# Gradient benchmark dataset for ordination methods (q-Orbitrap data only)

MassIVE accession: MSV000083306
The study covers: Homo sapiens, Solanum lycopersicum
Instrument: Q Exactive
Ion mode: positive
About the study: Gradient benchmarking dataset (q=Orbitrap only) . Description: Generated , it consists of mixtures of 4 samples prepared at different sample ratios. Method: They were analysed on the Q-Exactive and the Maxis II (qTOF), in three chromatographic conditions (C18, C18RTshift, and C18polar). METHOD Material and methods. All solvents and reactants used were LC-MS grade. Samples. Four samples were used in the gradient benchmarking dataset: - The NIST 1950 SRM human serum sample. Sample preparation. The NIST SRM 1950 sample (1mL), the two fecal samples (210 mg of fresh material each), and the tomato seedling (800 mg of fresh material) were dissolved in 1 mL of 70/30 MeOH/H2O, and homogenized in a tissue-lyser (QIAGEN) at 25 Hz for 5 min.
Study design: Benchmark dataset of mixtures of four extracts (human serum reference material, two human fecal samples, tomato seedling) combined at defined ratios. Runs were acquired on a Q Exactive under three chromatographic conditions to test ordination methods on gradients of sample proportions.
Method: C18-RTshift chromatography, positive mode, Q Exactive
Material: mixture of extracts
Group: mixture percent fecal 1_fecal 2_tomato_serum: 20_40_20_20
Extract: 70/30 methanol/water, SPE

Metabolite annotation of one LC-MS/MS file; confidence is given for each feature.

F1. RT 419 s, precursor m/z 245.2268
Strong [above 25% of base peak] at m/z 245.227 [precursor] 161.133 [C12H17+ loss of C6H12] 133.101 95.086 [C7H11+].
Weak [below 25%] at m/z 175.148 [C13H19+ loss of C5H10] 147.117 [C11H15+ loss of C7H14] 121.101 119.086 [C9H11+] 107.086 [C8H11+] 105.070 [C8H9+] 93.070 [C7H9+] 91.054 [C7H7+] 81.070 [C6H9+] 79.054 [C6H7+].
The ion is C18H29+. (p = 1.00)

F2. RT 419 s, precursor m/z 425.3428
Strong [above 25% of base peak] at m/z 165.091 [C10H13O2+].
Weak [below 25%] at m/z 425.341 [precursor] 217.123 [C14H17O2+] 205.123 [C13H17O2+] 203.107 [C13H15O2+] 189.091 [C12H13O2+] 175.075 [C11H11O2+] 149.096 [C10H13O+] 137.133 [C10H17+] 137.096 [C9H13O+] 123.117 [C9H15+] 109.101 [C8H13+] 95.086 [C7H11+] 81.070 [C6H9+].
Likely formula C29H44O2 ([M+H]+, ion C29H45O2+). Likely class: Prenol lipids. (p = 0.93).
Structure candidates for C29H44O2 [M+H]+, most likely first: alpha-Tocotrienol, CC(C)=CCCC(C)=CCCC(C)=CCCC1(C)CCc2c(C)c(O)c(C)c(C)c2O1, p=55%; C=CC(=C(C)CCC=C(C)CCCC(C)C)C1(C)CCc2c(C)c(O)c(C)c(C)c2O1, p=3%; not listed, p=42%

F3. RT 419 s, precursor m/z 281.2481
Strong [above 25% of base peak] at m/z 109.101 [C8H13+] 99.081 [C6H11O+] 97.101 [C7H13+] 95.086 [C7H11+] 83.086 [C6H11+] 81.070 [C6H9+] 71.086 [C5H11+].
Weak [below 25%] at m/z 147.117 [C11H15+] 133.101 123.117 [C9H15+] 121.101 111.117 [C8H15+] 107.086 [C8H11+] 93.070 [C7H9+].
The ion is C18H33O2+. Likely class: Fatty Acyls. (p = 1.00)

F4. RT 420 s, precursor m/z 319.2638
Strong [above 25% of base peak] at m/z 113.060 [C6H9O2+] 95.049 [C6H7O+] 87.044 [C4H7O2+] 81.070 [C6H9+].
Weak [below 25%] at m/z 319.263 [precursor] 245.227 [C18H29+ loss of C3H6O2] 165.091 [C10H13O2+] 121.101 107.086 [C8H11+] 105.070 [C8H9+] 95.086 [C7H11+] 93.070 [C7H9+] 91.054 [C7H7+] 79.055 [C6H7+].
The ion is C21H35O2+. (p = 1.00)

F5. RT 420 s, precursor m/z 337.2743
Strong [above 25% of base peak] at m/z 219.211 135.117 121.101 113.060 [C6H9O2+] 109.101 [C8H13+] 107.086 [C8H11+] 95.086 [C7H11+] 95.049 [C6H7O+] 93.070 [C7H9+] 87.044 85.029 81.070 [C6H9+] 79.054 [C6H7+].
Weak [below 25%] at m/z 83.086 [C6H11+].
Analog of FA 20:2; mass difference +27.9949, +CO. 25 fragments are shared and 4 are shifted. Formula C21H36O3, [M+H]+. The scaffold is a hypothesis.

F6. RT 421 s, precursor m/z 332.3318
Strong [above 25% of base peak] at m/z 332.331 [precursor] 240.269 [C16H34N+ loss of C7H8] 91.054 [C7H7+].
Weak [below 25%] at m/z 119.086 [C9H11+].
Benzyl-dimethyl-tetradecylammonium, CCCCCCCCCCCCCC[N+](C)(C)Cc1ccccc1 or a close isomer (C23H42N, [M]+). Likely class: Benzene and substituted derivatives. (p = 0.99).
Structure candidates for C23H42N [M]+, most likely first: Benzyl-dimethyl-tetradecylammonium, CCCCCCCCCCCCCC[N+](C)(C)Cc1ccccc1, p=99%; not listed, p=1%

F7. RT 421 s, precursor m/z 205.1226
Strong [above 25% of base peak] at m/z 205.122 [precursor] 190.099 [C12H14O2+•].
Weak [below 25%] at m/z 187.112 [C13H15O+ loss of H2O] 177.127 [C12H17O+ loss of CO] 175.075 [C11H11O2+ loss of C2H6] 172.088 [C12H12O+•] 161.096 [C11H13O+ loss of C2H4O] 159.117 [C12H15+ loss of CH2O2] 149.096 [C10H13O+ loss of C3H4O] 135.080 [C9H11O+ loss of C4H6O] 131.974 113.964 95.049 [C6H7O+] 72.938.
Likely formula C13H16O2 ([M+H]+, ion C13H17O2+). (p = 0.96).
Structure candidates for C13H16O2 [M+H]+, most likely first: 2,5,7,8-tetramethyl-2H-chromen-6-ol, Cc1c(C)c2c(c(C)c1O)C=CC(C)O2, p=26%; 2,2,3,5,6-pentamethyl-1-benzofuran-4-one, CC1=C(C)C(=O)C2=C(C)C(C)(C)OC2=C1, p=4%; not listed, p=70%

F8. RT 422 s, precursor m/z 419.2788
Strong [above 25% of base peak] at m/z 419.276 [precursor] 401.269 [C25H37O4+ loss of H2O] 167.070 [C9H11O3+] 151.076 [C9H11O2+] 81.070 [C6H9+].
Weak [below 25%] at m/z 383.258 [C25H35O3+ loss of 2 H2O] 203.107 [C13H15O2+] 189.091 [C12H13O2+] 165.091 [C10H13O2+] 137.060 [C8H9O2+] 109.101 [C8H13+] 107.086 [C8H11+] 95.086 [C7H11+] 93.070 [C7H9+].
The ion is C25H39O5+. (p = 0.99)

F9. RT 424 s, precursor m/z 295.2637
Strong [above 25% of base peak] at m/z 295.263 [precursor] 113.060 [C6H9O2+] 95.086 [C7H11+] 93.070 [C7H9+] 87.044 [C4H7O2+] 83.086 [C6H11+] 81.070 [C6H9+].
Weak [below 25%] at m/z 121.101 109.101 [C8H13+] 107.086 [C8H11+] 97.101 [C7H13+] 91.054 [C7H7+] 81.034 [C5H5O+] 79.054 [C6H7+].
The ion is C19H35O2+. (p = 0.99)

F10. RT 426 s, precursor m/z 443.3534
Strong [above 25% of base peak] at m/z 165.091 [C10H13O2+].
Weak [below 25%] at m/z 205.123 [C13H17O2+] 191.107 [C12H15O2+] 177.091 [C11H13O2+] 163.112 [C11H15O+] 151.075 [C9H11O2+] 149.096 [C10H13O+] 137.096 [C9H13O+] 123.117 [C9H15+] 119.086 115.037 109.101 [C8H13+] 95.086 [C7H11+] 81.070 [C6H9+].
The ion is C29H47O3+. Likely class: Prenol lipids. (p = 1.00)

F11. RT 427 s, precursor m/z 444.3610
Strong [above 25% of base peak] at m/z 426.349 165.091.
Weak [below 25%] at m/z 205.123 203.107 182.081 166.095 164.083 149.096 137.096 136.088 136.076 109.101 [C8H13+] 95.086 [C7H11+] 81.070 [C6H9+].
Precursor ion composition C25H51NO3P+; no structure assigned.

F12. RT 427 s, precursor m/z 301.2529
Strong [above 25% of base peak] at m/z 301.252 [precursor] 283.242 [C21H31+ loss of H2O] 171.117 [C13H15+] 165.091 145.101 [C11H13+] 131.086 [C10H11+] 121.101 95.086 [C7H11+] 81.070 [C6H9+].
Weak [below 25%] at m/z 185.133 [C14H17+] 133.101 105.070 [C8H9+] 93.070 [C7H9+] 91.054 [C7H7+].
The ion is C21H33O+. (p = 0.99)

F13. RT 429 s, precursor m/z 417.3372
Strong [above 25% of base peak] at m/z 137.060 [C8H9O2+].
Weak [below 25%] at m/z 417.338 [precursor] 207.102 [C12H15O3+] 203.107 [C13H15O2+] 191.106 [C12H15O2+] 189.092 [C12H13O2+] 177.091 [C11H13O2+] 165.091 [C10H13O2+] 163.075 [C10H11O2+] 109.101 [C8H13+] 97.101 95.086 [C7H11+] 83.086 [C6H11+] 81.070 [C6H9+].
The ion is C27H45O3+. (p = 0.99)

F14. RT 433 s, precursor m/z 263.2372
Strong [above 25% of base peak] at m/z 263.237 [precursor] 245.227 [C18H29+ loss of H2O] 133.101 123.117 [C9H15+] 121.101 119.086 [C9H11+] 109.101 [C8H13+] 107.086 [C8H11+] 95.086 [C7H11+] 93.070 [C7H9+] 81.070 [C6H9+] 79.055 [C6H7+].
Weak [below 25%] at m/z 147.117 [C11H15+] 91.054 [C7H7+].
The ion is C18H31O+. Likely class: Fatty Acyls. (p = 1.00)

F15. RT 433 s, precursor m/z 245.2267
Strong [above 25% of base peak] at m/z 245.227 [precursor] 147.117 [C11H15+ loss of C7H14] 133.101 119.086 [C9H11+] 105.070 [C8H9+] 91.054 [C7H7+].
Weak [below 25%] at m/z 175.148 [C13H19+ loss of C5H10] 161.133 [C12H17+ loss of C6H12] 121.101 107.086 [C8H11+] 95.086 [C7H11+] 93.070 [C7H9+] 81.070 [C6H9+] 79.054 [C6H7+].
The ion is C18H29+. (p = 1.00)

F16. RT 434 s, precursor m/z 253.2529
Strong [above 25% of base peak] at m/z 253.253 [precursor] 141.127 [C9H17O+] 123.117 [C9H15+] 109.101 [C8H13+] 95.086 [C7H11+] 81.070 [C6H9+] 71.086 [C5H11+].
Weak [below 25%] at m/z 235.242 [C17H31+ loss of H2O] 169.159 [C11H21O+ loss of C6H12] 137.133 [C10H17+] 111.117 [C8H15+] 97.101 [C7H13+] 83.086 [C6H11+] 73.065 [C4H9O+].
The ion is C17H33O+. Likely class: Fatty Acyls. (p = 1.00)

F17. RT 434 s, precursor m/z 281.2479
Strong [above 25% of base peak] at m/z 141.127 [C9H17O+] 123.117 [C9H15+] 109.101 [C8H13+] 107.086 [C8H11+] 97.101 [C7H13+] 95.086 [C7H11+] 83.086 [C6H11+] 81.070 [C6H9+] 79.054 [C6H7+] 71.086 [C5H11+].
Weak [below 25%] at m/z 245.227 [C18H29+ loss of 2 H2O] 133.101 119.086 [C9H11+] 91.054 [C7H7+].
The ion is C18H33O2+. Likely class: Fatty Acyls. (p = 1.00)

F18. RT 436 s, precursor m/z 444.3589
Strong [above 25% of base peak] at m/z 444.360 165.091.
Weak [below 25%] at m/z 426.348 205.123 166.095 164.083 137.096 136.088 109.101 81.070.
No confident match or formula.

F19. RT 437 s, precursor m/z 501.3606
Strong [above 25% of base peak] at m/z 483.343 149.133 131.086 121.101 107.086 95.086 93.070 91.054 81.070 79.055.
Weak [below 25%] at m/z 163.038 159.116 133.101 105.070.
Unassigned.

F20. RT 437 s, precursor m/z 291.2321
Strong [above 25% of base peak] at m/z 113.060 [C6H9O2+] 95.049 [C6H7O+].
Weak [below 25%] at m/z 291.232 [precursor] 135.117 121.101 109.101 [C8H13+] 107.086 [C8H11+] 95.086 [C7H11+] 93.070 [C7H9+] 91.054 87.044 [C4H7O2+] 81.070 [C6H9+] 81.034 79.055 [C6H7+].
The ion is C19H31O2+. (p = 1.00)

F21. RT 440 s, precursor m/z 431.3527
Strong [above 25% of base peak] at m/z 151.076 [C9H11O2+].
Weak [below 25%] at m/z 413.344 217.123 [C14H17O2+] 203.107 [C13H15O2+] 191.107 [C12H15O2+] 189.091 [C12H13O2+] 177.091 [C11H13O2+] 149.096 [C10H13O+] 135.081 [C9H11O+] 123.081 [C8H11O+] 109.101 [C8H13+] 95.086 [C7H11+] 83.086 [C6H11+] 81.070 [C6H9+].
The ion is C28H47O3+. Likely class: Prenol lipids. (p = 1.00)

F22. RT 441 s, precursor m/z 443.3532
Strong [above 25% of base peak] at m/z 165.091 [C10H13O2+].
Weak [below 25%] at m/z 443.352 [precursor] 205.123 [C13H17O2+] 203.107 [C13H15O2+] 177.091 [C11H13O2+] 151.076 [C9H11O2+] 149.096 [C10H13O+] 137.096 [C9H13O+] 121.101 109.101 [C8H13+] 107.086 [C8H11+] 95.086 [C7H11+] 93.070 [C7H9+] 81.070 [C6H9+].
The ion is C29H47O3+. (p = 0.99)

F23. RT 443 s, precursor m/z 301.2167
Strong [above 25% of base peak] at m/z 301.217 [precursor] 205.122 [C13H17O2+ loss of C7H12] 165.091 [C10H13O2+] 149.133 [C11H17+].
Weak [below 25%] at m/z 273.185 [C18H25O2+ loss of C2H4] 191.107 [C12H15O2+] 190.099 149.096 [C10H13O+] 137.096 [C9H13O+] 121.101 107.086 [C8H11+] 95.086 [C7H11+] 93.070 [C7H9+] 81.070 [C6H9+].
The ion is C20H29O2+. (p = 1.00)

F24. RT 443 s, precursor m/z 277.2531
Strong [above 25% of base peak] at m/z 277.253 [precursor] 259.242 [C19H31+ loss of H2O] 147.117 [C11H15+] 135.117 133.101 121.101 119.086 [C9H11+] 109.101 [C8H13+] 107.086 [C8H11+] 105.070 [C8H9+] 95.086 [C7H11+] 93.070 [C7H9+] 91.054 [C7H7+] 81.070 [C6H9+].
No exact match. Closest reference: FA 18:2 ([M+H-H2O]+ 263.2369), shifted by +14.0157 (+CH2). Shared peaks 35, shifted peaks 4. Ion formula C19H33O+. Probably one more CH2 (methylated form or homolog); the site is not known. The formula is firmer than the structure.

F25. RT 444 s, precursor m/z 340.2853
Strong [above 25% of base peak] at m/z 340.285 [precursor] 281.211 [C17H29O3+ loss of C3H9N].
Weak [below 25%] at m/z 298.275 [C18H36NO2+ loss of C2H2O] 280.264 [C18H34NO+ loss of C2H4O2] 142.159 [C9H20N+] 133.101 121.101 109.101 [C8H13+] 97.101 [C7H13+] 95.086 [C7H11+] 93.070 [C7H9+] 83.086 [C6H11+] 83.049 [C5H7O+] 81.070 [C6H9+].
The ion is C20H38NO3+. (p = 1.00)

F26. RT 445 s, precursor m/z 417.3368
Strong [above 25% of base peak] at m/z 165.091 [C10H13O2+] 137.060 [C8H9O2+].
Weak [below 25%] at m/z 265.216 [C17H29O2+] 195.138 [C12H19O2+] 191.107 [C12H15O2+] 177.091 [C11H13O2+] 163.075 137.096 [C9H13O+] 135.117 123.117 109.101 [C8H13+] 109.065 [C7H9O+] 95.086 [C7H11+] 81.070 [C6H9+].
The ion is C27H45O3+. (p = 0.99)

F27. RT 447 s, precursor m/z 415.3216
Strong [above 25% of base peak] at m/z 205.123 [C13H17O2+] 191.107 [C12H15O2+] 177.091 [C11H13O2+] 151.076 [C9H11O2+] 119.086 [C9H11+].
Weak [below 25%] at m/z 415.322 [precursor] 219.138 [C14H19O2+] 165.091 [C10H13O2+] 163.112 [C11H15O+] 159.081 [C11H11O+] 149.096 [C10H13O+] 135.080 [C9H11O+] 95.086 [C7H11+] 81.070 [C6H9+].
The ion is C27H43O3+. (p = 0.97)

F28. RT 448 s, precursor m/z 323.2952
Strong [above 25% of base peak] at m/z 323.297 [precursor] 281.211 137.060 135.117 121.101 119.086 [C9H11+] 111.027 109.101 [C8H13+] 107.086 [C8H11+] 95.086 [C7H11+] 93.070 [C7H9+] 83.086 [C6H11+] 81.070 [C6H9+] 79.055 [C6H7+].
The ion is C21H39O2+. (p = 1.00)

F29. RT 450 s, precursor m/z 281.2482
Strong [above 25% of base peak] at m/z 123.117 [C9H15+] 109.101 [C8H13+] 97.101 [C7H13+] 95.086 [C7H11+] 83.086 [C6H11+] 81.070 [C6H9+].
Weak [below 25%] at m/z 263.237 [C18H31O+ loss of H2O] 245.227 [C18H29+ loss of 2 H2O] 137.133 [C10H17+] 133.101 121.101 107.086 [C8H11+] 79.055 [C6H7+] 71.086 [C5H11+].
The ion is C18H33O2+. Likely class: Fatty Acyls. (p = 1.00)

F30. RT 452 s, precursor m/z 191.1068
Strong [above 25% of base peak] at m/z 191.107 [precursor] 135.081 [C9H11O+ loss of C3H4O].
Weak [below 25%] at m/z 176.083 [C11H12O2+•] 173.096 [C12H13O+ loss of H2O] 163.112 [C11H15O+ loss of CO] 161.060 [C10H9O2+ loss of C2H6] 158.073 [C11H10O+•] 145.101 [C11H13+ loss of CH2O2] 135.117 123.081 [C8H11O+ loss of C4H4O] 121.065 [C8H9O+ loss of C4H6O] 111.044 [C6H7O2+ loss of C6H8] 107.086 [C8H11+ loss of C4H4O2] 105.070 [C8H9+ loss of C4H6O2].
The ion is C12H15O2+. (p = 1.00)
